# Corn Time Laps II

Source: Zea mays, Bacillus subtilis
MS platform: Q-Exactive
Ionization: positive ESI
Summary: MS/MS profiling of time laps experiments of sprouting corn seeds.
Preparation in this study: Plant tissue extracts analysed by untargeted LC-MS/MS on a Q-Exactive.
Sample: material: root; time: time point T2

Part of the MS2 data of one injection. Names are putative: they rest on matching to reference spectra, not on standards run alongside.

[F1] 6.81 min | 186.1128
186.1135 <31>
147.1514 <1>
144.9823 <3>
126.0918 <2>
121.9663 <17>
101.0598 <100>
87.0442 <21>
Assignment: Composition C9H16NO3+; not identified further.
Annotated peaks: 186.1135: C9H16NO3+ precursor | 101.0598: C5H9O2+ (C4H7NO lost) | 87.0442: C4H7O2+ (C5H9NO lost)

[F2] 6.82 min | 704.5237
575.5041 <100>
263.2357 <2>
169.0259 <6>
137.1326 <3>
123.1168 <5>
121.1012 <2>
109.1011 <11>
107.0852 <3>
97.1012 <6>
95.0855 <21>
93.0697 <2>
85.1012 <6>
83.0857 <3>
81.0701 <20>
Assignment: Composition C38H75NO8P+; not identified further.
Annotated peaks: 575.5041: C37H67O4+ | 169.0259: C4H10O5P+ | 123.1168: C9H15+ | 109.1011: C8H13+ | 97.1012: C7H13+ | 95.0855: C7H11+ | 85.1012: C6H13+ | 81.0701: C6H9+

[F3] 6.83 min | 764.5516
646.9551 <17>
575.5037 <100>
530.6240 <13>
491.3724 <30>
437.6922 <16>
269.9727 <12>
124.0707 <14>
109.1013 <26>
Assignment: Not annotated.

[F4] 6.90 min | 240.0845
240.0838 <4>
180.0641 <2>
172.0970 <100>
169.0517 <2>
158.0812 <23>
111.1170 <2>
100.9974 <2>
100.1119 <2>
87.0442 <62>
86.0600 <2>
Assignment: Likely formula C9H15NO5 ([M+Na]+, ion C9H15NNaO5+). Another ion of the same compound would help confirm this.
Annotated peaks: 240.0838: C9H15NNaO5+ precursor | 172.0970: C8H14NO3+ (CHNaO2 lost) | 158.0812: C7H12NO3+ (C2H3NaO2 lost) | 87.0442: C4H7O2+

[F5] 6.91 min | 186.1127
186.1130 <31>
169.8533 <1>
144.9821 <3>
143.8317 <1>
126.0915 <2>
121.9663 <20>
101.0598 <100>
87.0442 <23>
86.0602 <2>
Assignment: Composition C9H16NO3+; not identified further.
Annotated peaks: 186.1130: C9H16NO3+ precursor | 101.0598: C5H9O2+ (C4H7NO lost) | 87.0442: C4H7O2+ (C5H9NO lost)

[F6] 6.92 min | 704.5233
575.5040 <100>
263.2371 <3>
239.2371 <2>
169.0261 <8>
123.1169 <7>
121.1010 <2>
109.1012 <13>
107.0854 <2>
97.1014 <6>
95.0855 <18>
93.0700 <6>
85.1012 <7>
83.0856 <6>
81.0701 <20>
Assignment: Composition C38H75NO8P+; not identified further.
Annotated peaks: 575.5040: C37H67O4+ | 169.0261: C4H10O5P+ | 123.1169: C9H15+ | 109.1012: C8H13+ | 97.1014: C7H13+ | 95.0855: C7H11+ | 93.0700: C7H9+ | 85.1012: C6H13+ | 83.0856: C6H11+ | 81.0701: C6H9+

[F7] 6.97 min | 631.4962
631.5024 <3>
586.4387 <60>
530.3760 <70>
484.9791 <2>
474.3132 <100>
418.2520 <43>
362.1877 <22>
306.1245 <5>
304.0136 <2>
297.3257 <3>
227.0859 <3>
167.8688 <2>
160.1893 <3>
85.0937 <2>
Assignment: No annotation.

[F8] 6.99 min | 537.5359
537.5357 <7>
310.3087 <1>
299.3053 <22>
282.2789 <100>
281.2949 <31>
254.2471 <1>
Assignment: Composition C34H69N2O2+; not identified further.
Annotated peaks: 537.5357: C34H69N2O2+ precursor | 299.3053: C18H39N2O+ | 282.2789: C18H36NO+ | 281.2949: C18H37N2+

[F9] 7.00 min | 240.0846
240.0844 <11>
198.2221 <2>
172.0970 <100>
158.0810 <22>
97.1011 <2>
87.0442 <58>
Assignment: Likely formula C9H15NO5 ([M+Na]+, ion C9H15NNaO5+). Another ion of the same compound would help confirm this.
Annotated peaks: 240.0844: C9H15NNaO5+ precursor | 172.0970: C8H14NO3+ (CHNaO2 lost) | 158.0810: C7H12NO3+ (C2H3NaO2 lost) | 87.0442: C4H7O2+

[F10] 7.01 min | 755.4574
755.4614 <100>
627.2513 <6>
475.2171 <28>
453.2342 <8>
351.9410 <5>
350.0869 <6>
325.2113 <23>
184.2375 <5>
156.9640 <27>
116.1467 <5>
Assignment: Unassigned.

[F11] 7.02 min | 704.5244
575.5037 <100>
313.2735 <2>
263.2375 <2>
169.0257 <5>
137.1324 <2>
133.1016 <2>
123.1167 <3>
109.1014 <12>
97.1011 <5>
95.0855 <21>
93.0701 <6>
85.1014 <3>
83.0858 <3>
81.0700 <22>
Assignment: Composition C38H75NO8P+; not identified further. Likely class: Glycerophospholipids.
Annotated peaks: 575.5037: C37H67O4+ | 169.0257: C4H10O5P+ | 109.1014: C8H13+ | 97.1011: C7H13+ | 95.0855: C7H11+ | 93.0701: C7H9+ | 81.0700: C6H9+

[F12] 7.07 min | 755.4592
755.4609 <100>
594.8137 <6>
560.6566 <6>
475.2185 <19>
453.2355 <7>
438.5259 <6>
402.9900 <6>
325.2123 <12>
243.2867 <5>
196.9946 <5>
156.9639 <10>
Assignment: No confident match or formula.

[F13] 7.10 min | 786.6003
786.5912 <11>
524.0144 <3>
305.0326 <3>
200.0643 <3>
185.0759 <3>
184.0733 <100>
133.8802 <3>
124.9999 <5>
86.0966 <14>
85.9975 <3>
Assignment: phosphatidylcholine; PC 36:2; C44H84NO8P; [M+H]+.
Annotated peaks: 184.0733: C5H15NO4P+ | 124.9999: C2H6O4P+ | 86.0966: C5H12N+

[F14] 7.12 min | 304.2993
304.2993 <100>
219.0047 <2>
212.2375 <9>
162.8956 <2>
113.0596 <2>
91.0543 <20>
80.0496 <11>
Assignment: [M]+ of C21H38N: Benzododecinium, CCCCCCCCCCCC[N+](C)(C)Cc1ccccc1, or an isomer much like it. Likely class: Benzene and substituted derivatives.
Candidates for C21H38N [M]+, with the chance of each: Benzododecinium, CCCCCCCCCCCC[N+](C)(C)Cc1ccccc1, p=93% | not listed, p=7%
Annotated peaks: 304.2993: C21H38N+ precursor | 212.2375: C14H30N+ (C7H8 lost) | 91.0543: C7H7+ | 80.0496: C5H6N+

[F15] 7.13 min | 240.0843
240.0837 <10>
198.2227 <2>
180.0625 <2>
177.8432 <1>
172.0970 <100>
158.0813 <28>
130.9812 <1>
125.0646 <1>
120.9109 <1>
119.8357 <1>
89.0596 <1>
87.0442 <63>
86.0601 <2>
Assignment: Likely formula C9H15NO5 ([M+Na]+, ion C9H15NNaO5+). Likely class: Carboxylic acids and derivatives. Another ion of the same compound would help confirm this.
Annotated peaks: 240.0837: C9H15NNaO5+ precursor | 172.0970: C8H14NO3+ (CHNaO2 lost) | 158.0813: C7H12NO3+ (C2H3NaO2 lost) | 87.0442: C4H7O2+

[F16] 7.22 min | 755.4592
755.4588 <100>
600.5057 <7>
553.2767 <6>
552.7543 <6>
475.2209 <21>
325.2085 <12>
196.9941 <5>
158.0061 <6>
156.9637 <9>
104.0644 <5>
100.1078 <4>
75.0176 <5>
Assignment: No annotation.

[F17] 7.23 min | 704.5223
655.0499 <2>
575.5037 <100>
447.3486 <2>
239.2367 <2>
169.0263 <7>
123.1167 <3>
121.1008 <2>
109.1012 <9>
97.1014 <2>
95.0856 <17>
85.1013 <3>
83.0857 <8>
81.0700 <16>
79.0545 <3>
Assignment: Composition C38H75NO8P+; not identified further.
Annotated peaks: 575.5037: C37H67O4+ | 169.0263: C4H10O5P+ | 109.1012: C8H13+ | 95.0856: C7H11+ | 83.0857: C6H11+ | 81.0700: C6H9+

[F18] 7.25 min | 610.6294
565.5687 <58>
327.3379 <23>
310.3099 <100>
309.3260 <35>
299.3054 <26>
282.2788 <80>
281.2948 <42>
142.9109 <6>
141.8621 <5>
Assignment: Unassigned.

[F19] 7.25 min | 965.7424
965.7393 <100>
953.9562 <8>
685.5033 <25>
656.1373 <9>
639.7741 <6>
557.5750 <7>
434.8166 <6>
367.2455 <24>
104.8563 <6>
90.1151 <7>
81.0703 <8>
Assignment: No annotation.

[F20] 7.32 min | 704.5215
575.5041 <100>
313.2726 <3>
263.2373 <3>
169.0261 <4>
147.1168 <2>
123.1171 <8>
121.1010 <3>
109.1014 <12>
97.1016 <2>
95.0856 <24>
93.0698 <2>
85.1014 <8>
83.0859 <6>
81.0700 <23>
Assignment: Composition C38H75NO8P+; not identified further.
Annotated peaks: 575.5041: C37H67O4+ | 169.0261: C4H10O5P+ | 123.1171: C9H15+ | 109.1014: C8H13+ | 95.0856: C7H11+ | 85.1014: C6H13+ | 83.0859: C6H11+ | 81.0700: C6H9+

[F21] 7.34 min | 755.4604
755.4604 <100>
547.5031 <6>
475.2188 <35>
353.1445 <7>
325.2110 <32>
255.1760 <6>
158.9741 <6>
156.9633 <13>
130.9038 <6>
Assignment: Unknown.

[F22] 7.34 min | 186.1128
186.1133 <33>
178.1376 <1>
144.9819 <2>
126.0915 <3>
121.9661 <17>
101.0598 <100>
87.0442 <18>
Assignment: Composition C9H16NO3+; not identified further.
Annotated peaks: 186.1133: C9H16NO3+ precursor | 101.0598: C5H9O2+ (C4H7NO lost) | 87.0442: C4H7O2+ (C5H9NO lost)

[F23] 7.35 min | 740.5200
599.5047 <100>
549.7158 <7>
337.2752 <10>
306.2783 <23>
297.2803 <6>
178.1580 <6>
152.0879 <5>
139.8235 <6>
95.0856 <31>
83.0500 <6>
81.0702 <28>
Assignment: PE 36:4, C41H74NO8P, [M+H]+; phosphatidylethanolamine by its class-specific fragments.
Annotated peaks: 599.5047: C39H67O4+ | 337.2752: C21H37O3+ | 306.2783: C20H36NO+ | 297.2803: C19H37O2+ | 95.0856: C7H11+ | 83.0500: C5H7O+ | 81.0702: C6H9+

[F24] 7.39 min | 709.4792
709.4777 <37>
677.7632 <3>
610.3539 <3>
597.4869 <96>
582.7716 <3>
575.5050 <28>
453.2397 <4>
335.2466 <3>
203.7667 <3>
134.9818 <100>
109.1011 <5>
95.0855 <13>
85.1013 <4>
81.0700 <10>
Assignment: Likely formula C38H71O8P ([M+Na]+, ion C38H71NaO8P+).
Candidates for C38H71O8P [M+Na]+, with the chance of each: CCCCCC=CCC=CCCCCCCCC(=O)OC(COC(=O)CCCCCCCCCCCCCCC)COP(=O)(O)OC, p=30% | CCCCCC=CCC=CCCCCCCCC(=O)OCC(COP(=O)(O)OC)OC(=O)CCCCCCCCCCCCCCC (in silico), p=5% | CCCCCCC=CCC=CCCCCCCCC(=O)OC(COC(=O)CCCCCCCCCCCCCC)COP(=O)(O)OC, p=4% | CCCCCC=CCC=CCCCCCCCCCC(=O)OC(COC(=O)CCCCCCCCCCCCC)COP(=O)(O)OC, p=3% | not listed, p=58%
Annotated peaks: 709.4777: C38H71NaO8P+ precursor | 575.5050: C37H67O4+ | 453.2397: C22H39NaO6P+ | 134.9818: CH5NaO4P+ | 109.1011: C8H13+ | 95.0855: C7H11+ | 85.1013: C6H13+ | 81.0700: C6H9+

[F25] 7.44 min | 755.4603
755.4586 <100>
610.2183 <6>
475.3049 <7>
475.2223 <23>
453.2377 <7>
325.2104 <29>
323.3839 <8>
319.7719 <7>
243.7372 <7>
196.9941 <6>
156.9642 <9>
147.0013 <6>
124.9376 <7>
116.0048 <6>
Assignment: No annotation.

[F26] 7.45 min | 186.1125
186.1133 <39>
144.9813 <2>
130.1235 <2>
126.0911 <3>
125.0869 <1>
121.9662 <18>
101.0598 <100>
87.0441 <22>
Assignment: Composition C9H16NO3+; not identified further.
Annotated peaks: 186.1133: C9H16NO3+ precursor | 101.0598: C5H9O2+ (C4H7NO lost) | 87.0441: C4H7O2+ (C5H9NO lost)

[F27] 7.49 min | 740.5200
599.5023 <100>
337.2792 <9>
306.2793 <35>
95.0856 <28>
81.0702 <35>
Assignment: PE 36:4, C41H74NO8P, [M+H]+; phosphatidylethanolamine by its class-specific fragments.
Annotated peaks: 599.5023: C39H67O4+ | 306.2793: C20H36NO+ | 95.0856: C7H11+ | 81.0702: C6H9+

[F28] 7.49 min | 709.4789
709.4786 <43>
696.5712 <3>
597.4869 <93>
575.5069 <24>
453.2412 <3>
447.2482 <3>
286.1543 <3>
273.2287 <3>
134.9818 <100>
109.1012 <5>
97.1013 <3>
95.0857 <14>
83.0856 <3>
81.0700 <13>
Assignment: Likely formula C38H71O8P ([M+Na]+, ion C38H71NaO8P+).
Candidates for C38H71O8P [M+Na]+, with the chance of each: CCCCCC=CCC=CCCCCCCCC(=O)OC(COC(=O)CCCCCCCCCCCCCCC)COP(=O)(O)OC, p=30% | CCCCCC=CCC=CCCCCCCCC(=O)OCC(COP(=O)(O)OC)OC(=O)CCCCCCCCCCCCCCC (in silico), p=5% | CCCCCCC=CCC=CCCCCCCCC(=O)OC(COC(=O)CCCCCCCCCCCCCC)COP(=O)(O)OC, p=4% | CCCCCC=CCC=CCCCCCCCCCC(=O)OC(COC(=O)CCCCCCCCCCCCC)COP(=O)(O)OC, p=3% | not listed, p=58%
Annotated peaks: 709.4786: C38H71NaO8P+ precursor | 134.9818: CH5NaO4P+ | 109.1012: C8H13+ | 95.0857: C7H11+ | 81.0700: C6H9+

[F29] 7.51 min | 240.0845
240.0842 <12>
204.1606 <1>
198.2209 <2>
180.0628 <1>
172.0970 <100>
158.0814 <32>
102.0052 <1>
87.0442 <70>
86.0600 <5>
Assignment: Composition C9H15NNaO5+; not identified further. Another ion of the same compound would help confirm this.
Annotated peaks: 240.0842: C9H15NNaO5+ precursor | 172.0970: C8H14NO3+ (CHNaO2 lost) | 158.0814: C7H12NO3+ (C2H3NaO2 lost) | 87.0442: C4H7O2+ | 86.0600: C4H8NO+

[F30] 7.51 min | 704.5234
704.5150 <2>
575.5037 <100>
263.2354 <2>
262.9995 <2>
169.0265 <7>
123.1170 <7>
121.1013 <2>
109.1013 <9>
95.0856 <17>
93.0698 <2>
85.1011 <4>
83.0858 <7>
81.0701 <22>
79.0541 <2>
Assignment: Composition C38H75NO8P+; not identified further.
Annotated peaks: 704.5150: C38H75NO8P+ precursor | 575.5037: C37H67O4+ | 169.0265: C4H10O5P+ | 123.1170: C9H15+ | 109.1013: C8H13+ | 95.0856: C7H11+ | 83.0858: C6H11+ | 81.0701: C6H9+

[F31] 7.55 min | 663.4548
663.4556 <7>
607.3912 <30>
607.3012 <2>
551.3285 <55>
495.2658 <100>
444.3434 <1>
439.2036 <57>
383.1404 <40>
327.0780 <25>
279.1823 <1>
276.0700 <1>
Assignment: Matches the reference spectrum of Tris(2,4-di-tert-butylphenyl)phosphate. Formula C42H63O4P, ion [M+H]+, structure CC(C)(C)c1ccc(OP(=O)(Oc2ccc(C(C)(C)C)cc2C(C)(C)C)Oc2ccc(C(C)(C)C)cc2C(C)(C)C)c(C(C)(C)C)c1. Regioisomers cannot be ruled out by MS2.
Annotated peaks: 663.4556: C42H64O4P+ precursor | 607.3912: C38H56O4P+ (C4H8 lost) | 551.3285: C34H48O4P+ | 495.2658: C30H40O4P+ | 439.2036: C26H32O4P+ | 383.1404: C22H24O4P+

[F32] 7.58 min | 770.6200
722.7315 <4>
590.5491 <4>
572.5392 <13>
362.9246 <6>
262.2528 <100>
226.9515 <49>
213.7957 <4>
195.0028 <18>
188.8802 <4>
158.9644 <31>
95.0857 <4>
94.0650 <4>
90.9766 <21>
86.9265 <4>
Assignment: No annotation.

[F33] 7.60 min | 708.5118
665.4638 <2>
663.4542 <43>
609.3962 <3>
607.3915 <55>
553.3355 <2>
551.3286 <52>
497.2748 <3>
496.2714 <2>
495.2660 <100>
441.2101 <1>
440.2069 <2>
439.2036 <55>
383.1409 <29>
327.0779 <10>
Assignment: Unknown.
